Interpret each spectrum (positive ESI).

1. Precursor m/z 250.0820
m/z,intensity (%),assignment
250.0821,60.7,C11H12N3O4+ (precursor)
233.0847,73.0,
232.9280,39.6,
232.0719,49.6,C11H10N3O3+ loss of H2O
178.0612,15.1,C8H8N3O2+ loss of C3H4O2
173.0808,36.0,
161.0964,35.7,
160.0506,98.4,C8H6N3O+ loss of C3H6O3
155.0704,48.8,C8H11O3+ loss of C3HN3O
137.0597,100.0,C8H9O2+
109.0648,17.3,C7H9O+
86.0966,50.0,
84.9599,12.9,
70.0655,13.5,C4H8N+
Which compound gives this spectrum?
Ion formula C11H12N3O4+; adduct and structure open. Eluted at 71 s.

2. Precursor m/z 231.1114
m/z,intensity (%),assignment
231.1119,24.6,C13H15N2O2+ (precursor)
202.0865,8.4,C12H12NO2+ loss of CH3N
187.1229,4.1,C12H15N2+ loss of CO2
185.1282,10.3,
185.1079,13.8,C12H13N2+ loss of CH2O2
170.0967,4.5,C12H12N+ loss of CH3NO2
158.0968,8.7,C11H12N+ loss of C2H3NO2
146.0964,24.1,C10H12N+ loss of C3H3NO2
145.0846,10.1,
144.0808,100.0,C10H10N+ loss of C3H5NO2
129.1024,3.6,
126.0914,8.4,C7H12NO+
86.0965,9.7,
84.0810,4.7,C5H10N+
What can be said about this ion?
Ion C13H15N2O2+, likely [M+H]+ of C13H14N2O2; structure open. Eluted at 102 s.
Possible structures for C13H14N2O2 [M+H]+ (probability): CC1(C(=O)O)NCCc2c1[nH]c1ccccc21, p=0.08 | CN1Cc2[nH]c3ccccc3c2CC1C(=O)O, p=0.05 | Tetrahydroharman-3-carboxylic acid, CC1NC(C(=O)O)Cc2c1[nH]c1ccccc21, p=0.05 | not listed, p=0.82

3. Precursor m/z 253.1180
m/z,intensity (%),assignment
253.1184,24.3,C12H17N2O4+ (precursor)
209.1285,17.6,C11H17N2O2+ loss of CO2
208.0607,14.8,C10H10NO4+ loss of C2H7N
195.1129,44.4,C10H15N2O2+ loss of C2H2O2
182.0813,100.0,C9H12NO3+ loss of C3H5NO
165.0547,50.4,C9H9O3+ loss of C3H8N2O
153.1024,21.2,C8H13N2O+
136.0757,58.8,C8H10NO+
120.0808,81.6,C8H10N+
101.0599,18.2,C5H9O2+
86.0965,18.8,C5H12N+
84.0810,24.1,C5H10N+
72.0811,17.6,C4H10N+
70.0655,20.8,C4H8N+
Which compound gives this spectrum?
Ion C12H17N2O4+, likely [M+H]+ of C12H16N2O4; structure open. Eluted at 30 s.
Possible structures for C12H16N2O4 [M+H]+ (probability): CC(N)C(=O)NC(Cc1ccc(O)cc1)C(=O)O, p=0.30 | H-Beta-Ala-Tyr-OH, NCCC(=O)NC(Cc1ccc(O)cc1)C(=O)O, p=0.09 | CNCC(=O)NC(Cc1ccc(O)cc1)C(=O)O, p=0.06 | not listed, p=0.55

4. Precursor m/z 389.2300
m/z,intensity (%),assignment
389.2294,68.3,C18H33N2O7+ (precursor)
203.1027,56.5,C8H15N2O4+
142.0863,15.1,C7H12NO2+
136.0756,19.1,C8H10NO+
130.0864,64.5,C6H12NO2+
129.1024,16.0,C6H13N2O+
128.0707,65.6,C6H10NO2+
120.0808,19.9,C8H10N+
110.0713,8.2,
98.0965,30.4,C6H12N+
86.0966,64.0,C5H12N+
84.0810,100.0,C5H10N+
72.0812,33.3,C4H10N+
70.0656,27.5,C4H8N+
What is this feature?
Ion C18H33N2O7+, likely [M+H]+ of C18H32N2O7; structure open. Class: Carboxylic acids and derivatives. Eluted at 102 s.

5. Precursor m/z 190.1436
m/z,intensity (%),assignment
190.1438,100.0,C9H20NO3+ (precursor)
172.1334,19.6,C9H18NO2+ loss of H2O
154.1227,20.3,C9H16NO+ loss of 2 H2O
144.1020,56.7,C7H14NO2+ loss of C2H6O
130.0863,50.2,C6H12NO2+ loss of C3H8O
130.0499,41.8,
128.9508,11.1,
118.0863,19.5,C5H12NO2+ loss of C4H8O
101.0598,21.3,C5H9O2+ loss of C4H11NO
86.0966,52.9,C5H12N+
84.0809,18.3,C5H10N+
84.0445,11.2,C4H6NO+
72.0811,35.8,C4H10N+
55.0548,10.2,C4H7+
Identity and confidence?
Ion C9H20NO3+, likely [M+H]+ of C9H19NO3; structure open. Eluted at 25 s.

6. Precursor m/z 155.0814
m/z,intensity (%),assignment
155.0816,44.9,C7H11N2O2+ (precursor)
138.0748,8.8,
137.0710,100.0,C7H9N2O+ loss of H2O
128.0191,3.5,
113.9638,3.0,
110.0714,13.0,
109.0761,6.7,C6H9N2+ loss of CH2O2
100.0244,5.5,
95.0605,41.7,C5H7N2+ loss of C2H4O2
84.0810,2.7,
56.9653,2.3,
What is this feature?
Ion C7H11N2O2+, likely [M+H]+ of C7H10N2O2; structure open. Eluted at 20 s.
Possible structures for C7H10N2O2 [M+H]+ (probability): 3-(1-methylimidazol-4-yl)propanoic acid, Cn1cnc(CCC(=O)O)c1, p=0.10 | not listed, p=0.90

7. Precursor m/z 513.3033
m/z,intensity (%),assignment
286.1593,4.1,
285.1553,29.7,C12H21N4O4+
268.1281,5.8,
267.1454,4.5,
230.1585,10.8,
229.1548,100.0,C11H21N2O3+
226.1190,11.7,C10H16N3O3+
203.0814,12.9,C11H11N2O2+
186.0874,22.4,C7H12N3O3+
158.0927,18.2,C6H12N3O2+
141.0661,4.5,C6H9N2O2+
86.0965,6.0,C5H12N+
72.0811,44.5,C4H10N+
70.0655,54.9,C4H8N+
What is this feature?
Ion C23H41N6O7+, likely [M+H]+ of C23H40N6O7; structure open. Eluted at 133 s.
Possible structures for C23H40N6O7 [M+H]+ (probability): CCC(C)C(NC(=O)C1CCCN1C(=O)C(NC(=O)C(C)NC(=O)C(N)CC(N)=O)C(C)C)C(=O)O (in silico), p=0.10 | CC(C)CC(NC(=O)C1CCCN1C(=O)C(NC(=O)C(C)NC(=O)C(N)CC(N)=O)C(C)C)C(=O)O (in silico), p=0.04 | not listed, p=0.86

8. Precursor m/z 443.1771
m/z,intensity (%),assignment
269.1128,96.2,C12H17N2O5+
251.1021,63.7,C12H15N2O4+
244.0934,31.2,C9H14N3O5+
223.1081,44.6,C11H15N2O3+
182.0814,95.2,C9H12NO3+
175.0718,24.8,C6H11N2O4+
165.0546,35.8,C9H9O3+
157.0611,57.8,C6H9N2O3+
147.0765,34.0,C5H11N2O3+
136.0758,57.4,C8H10NO+
129.1022,26.1,C6H13N2O+
84.0810,22.0,C5H10N+
70.0655,49.1,C4H8N+
60.0449,100.0,C2H6NO+
What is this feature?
Ion C18H27N4O9+, likely [M+H]+ of C18H26N4O9; structure open. Class: Polypeptides. Eluted at 31 s.
Possible structures for C18H26N4O9 [M+H]+ (probability): NC(CO)C(=O)NC(CO)C(=O)NC(CO)C(=O)NC(Cc1ccc(O)cc1)C(=O)O (in silico), p=0.21 | not listed, p=0.79

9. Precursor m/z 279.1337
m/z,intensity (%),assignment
279.1329,12.6,C14H19N2O4+ (precursor)
256.9084,3.8,
213.9230,7.7,
204.0438,7.8,
150.0270,7.4,
149.0235,100.0,C8H5O3+
136.0757,49.8,C8H10NO+
129.1024,9.1,C6H13N2O+
116.0706,55.8,C5H10NO2+
86.0964,18.2,C5H12N+
84.0811,14.1,C5H10N+
72.0813,14.3,C4H10N+
70.0655,18.1,C4H8N+
57.0704,20.8,C4H9+
Best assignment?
Ion C14H19N2O4+, likely [M+H]+ of C14H18N2O4; structure open. Class: Carboxylic acids and derivatives. Eluted at 44 s.
Possible structures for C14H18N2O4 [M+H]+ (probability): tyrosyl-proline, NC(Cc1ccc(O)cc1)C(=O)N1CCCC1C(=O)O, p=0.30 | not listed, p=0.70

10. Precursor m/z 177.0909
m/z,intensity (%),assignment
177.0911,100.0,C11H13O2+ (precursor)
159.0805,36.6,C11H11O+ loss of H2O
149.0962,86.7,C10H13O+ loss of CO
149.0233,41.9,
146.9613,22.0,
131.0855,39.8,C10H11+ loss of CH2O2
128.9508,43.9,
125.0025,38.5,
119.0492,79.2,C8H7O+ loss of C3H6O
117.0698,38.5,C9H9+ loss of C2H4O2
106.9920,18.8,
91.0544,27.6,C7H7+ loss of C4H6O2
59.0497,24.3,C3H7O+
58.0656,33.7,
What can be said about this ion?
Ion formula C11H13O2+; adduct and structure open. Eluted at 130 s.

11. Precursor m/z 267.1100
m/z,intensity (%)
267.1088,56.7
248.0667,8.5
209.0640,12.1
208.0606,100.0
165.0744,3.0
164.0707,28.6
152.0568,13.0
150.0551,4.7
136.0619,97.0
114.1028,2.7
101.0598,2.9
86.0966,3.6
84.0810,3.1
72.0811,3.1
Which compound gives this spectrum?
Not annotated. Eluted at 24 s.

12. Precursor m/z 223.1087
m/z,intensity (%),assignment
223.1091,4.3,C11H15N2O3+ (precursor)
200.9724,10.4,
199.9958,5.3,
177.9565,6.3,
177.1024,24.7,C10H13N2O+ loss of CH2O2
176.9810,4.3,
167.0901,7.3,
166.0864,67.8,C9H12NO2+ loss of C2H3NO
155.9746,11.8,
149.0236,13.0,C8H5O3+ loss of C3H10N2
137.1078,5.6,C8H13N2+ loss of C3H2O3
121.0843,7.3,
120.0808,100.0,C8H10N+
87.0442,5.8,C4H7O2+
Annotation?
Ion C11H15N2O3+, likely [M+H]+ of C11H14N2O3; structure open. Eluted at 56 s.
Possible structures for C11H14N2O3 [M+H]+ (probability): Glycyl-phenylalanine, NCC(=O)NC(Cc1ccccc1)C(=O)O, p=0.11 | not listed, p=0.89

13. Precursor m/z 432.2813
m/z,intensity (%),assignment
415.2540,14.7,C18H39O10+ loss of NH3
391.2466,10.7,
177.1123,18.2,C8H17O4+
147.1128,7.0,
134.0894,3.8,
133.0860,69.0,C6H13O3+
130.0864,4.8,
129.1022,7.0,
90.0633,4.1,
89.0598,100.0,C4H9O2+
86.0965,25.2,
84.0811,4.7,
72.0811,8.5,
70.0655,12.2,
What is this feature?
Ion formula C18H42NO10+; adduct and structure open. Class: Organooxygen compounds. Eluted at 130 s.

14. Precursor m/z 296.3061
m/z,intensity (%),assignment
296.3057,97.3,C18H38N3+ (precursor)
279.0645,10.3,
191.0456,19.9,
168.0655,27.2,
140.1434,78.0,C9H18N+
136.0756,12.7,
130.0864,40.2,
129.1023,10.5,
123.0918,10.5,C7H11N2+
114.1028,10.3,C5H12N3+
110.0713,8.7,
84.0810,100.0,C5H10N+
70.0655,21.9,C4H8N+
58.0657,44.8,C3H8N+
What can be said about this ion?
Ion formula C18H38N3+; adduct and structure open. Eluted at 21 s.

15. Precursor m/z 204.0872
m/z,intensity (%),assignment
168.0658,17.9,C8H10NO3+ loss of 2 H2O
159.1130,24.5,
144.0656,78.8,C6H10NO3+ loss of C2H4O2
138.0551,100.0,C7H8NO2+ loss of CH6O3
129.1023,16.8,
126.0550,81.4,C6H8NO2+ loss of C2H6O3
118.0863,29.5,C5H12NO2+ loss of C3H2O3
98.0602,26.1,C5H8NO+
96.0445,22.9,C5H6NO+
84.0810,43.5,C5H10N+
84.0446,39.6,C4H6NO+
72.0811,29.0,C4H10N+
70.0655,19.1,C4H8N+
60.0449,61.3,C2H6NO+
Identity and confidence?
Ion formula C8H14NO5+; adduct and structure open. Class: Organooxygen compounds. Eluted at 22 s.

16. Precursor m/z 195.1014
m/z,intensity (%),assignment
195.1013,15.2,C11H15O3+ (precursor)
177.0911,100.0,C11H13O2+ loss of H2O
172.9777,17.8,
159.0807,37.8,C11H11O+ loss of 2 H2O
149.9618,15.1,
149.0960,31.4,C10H13O+ loss of CH2O2
135.0804,25.1,C9H11O+ loss of C2H4O2
131.0856,56.1,C10H11+ loss of CH2O2 + H2O
117.0700,30.3,C9H9+ loss of C2H6O3
113.9637,25.2,
111.0441,23.6,C6H7O2+ loss of C5H8O
107.0855,14.4,C8H11+ loss of C3H4O3
95.0492,17.9,C6H7O+
89.0598,19.3,
Annotation?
Ion formula C11H15O3+; adduct and structure open. Eluted at 131 s.

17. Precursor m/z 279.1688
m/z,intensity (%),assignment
279.1686,7.4,C15H23N2O3+ (precursor)
233.1649,4.5,C14H21N2O+ loss of CH2O2
204.0434,4.2,
150.0266,5.2,
149.0235,53.4,C8H5O3+
132.1022,4.2,C6H14NO2+
129.1022,8.0,C6H13N2O+
121.0844,8.3,
120.0808,100.0,C8H10N+
86.0966,13.2,C5H12N+
84.0811,7.6,C5H10N+
72.0811,18.2,C4H10N+
70.0654,10.6,C4H8N+
57.0704,12.3,C4H9+
What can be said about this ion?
Ion C15H23N2O3+, likely [M+H]+ of C15H22N2O3; structure open. Class: Carboxylic acids and derivatives. Eluted at 125 s.

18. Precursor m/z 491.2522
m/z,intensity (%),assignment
248.1326,4.4,
247.1289,53.1,C10H19N2O5+
246.1347,3.5,
245.1316,40.6,
218.1403,3.9,
217.1371,100.0,C10H21N2OS+
172.1156,39.9,C9H18NS+
148.0604,34.8,C5H10NO4+
129.1020,5.4,C6H13N2O+
104.0529,23.1,C4H10NS+
86.0964,32.1,C5H12N+
84.0445,4.5,C4H6NO+
72.0811,63.4,C4H10N+
70.0655,13.0,C4H8N+
Best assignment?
Ion formula C21H39N4O7S+; adduct and structure open. Eluted at 119 s.

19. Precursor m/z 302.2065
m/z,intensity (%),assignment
189.1238,5.9,C8H17N2O3+
171.1130,21.7,C8H15N2O2+
144.1215,8.5,
143.1180,100.0,C7H15N2O+
136.0757,3.6,
132.1021,15.4,C6H14NO2+
129.1023,4.3,C6H13N2O+
120.0809,15.7,C8H10N+
87.0999,4.8,
86.0966,84.8,C5H12N+
84.0810,4.0,C5H10N+
75.0555,10.9,C2H7N2O+
70.0655,3.7,C4H8N+
69.0702,3.8,C5H9+
What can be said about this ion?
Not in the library, but it fragments like Gly-Ile (CCC(C)C(NC(=O)CN)C(=O)O) offset by +113.0841 = +C6H11NO. So [M+H]+ of C14H27N3O4. Most simply a leucine or isoleucine residue added, position undetermined. The scaffold is a hypothesis. Eluted at 134 s.

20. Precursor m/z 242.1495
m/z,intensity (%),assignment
224.0906,23.2,
197.1282,30.6,C10H17N2O2+ loss of CH3NO
182.0809,23.5,C9H12NO3+ loss of C2H8N2
132.1018,41.3,C6H14NO2+
129.1025,35.7,C6H13N2O+
112.0869,24.6,C5H10N3+
110.0713,20.6,C5H8N3+
86.0966,100.0,C5H12N+
84.0810,34.8,C5H10N+
84.0446,45.2,C4H6NO+
83.0607,52.1,C4H7N2+
72.0810,34.1,C4H10N+
70.0654,65.4,C4H8N+
55.0547,19.3,C4H7+
Which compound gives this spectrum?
Ion formula C11H20N3O3+; adduct and structure open. Class: Carboxylic acids and derivatives. Eluted at 39 s.
Possible structures for C11H19N3O3 [M+H]+ (probability): CC(C)CC1NC(=O)C(CCC(N)=O)NC1=O, p=0.14 | not listed, p=0.86

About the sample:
Organism: Rattus norvegicus
Mass spectrometer: Q Exactive
Material: feces
Data set: ONR RatStudy
Accession: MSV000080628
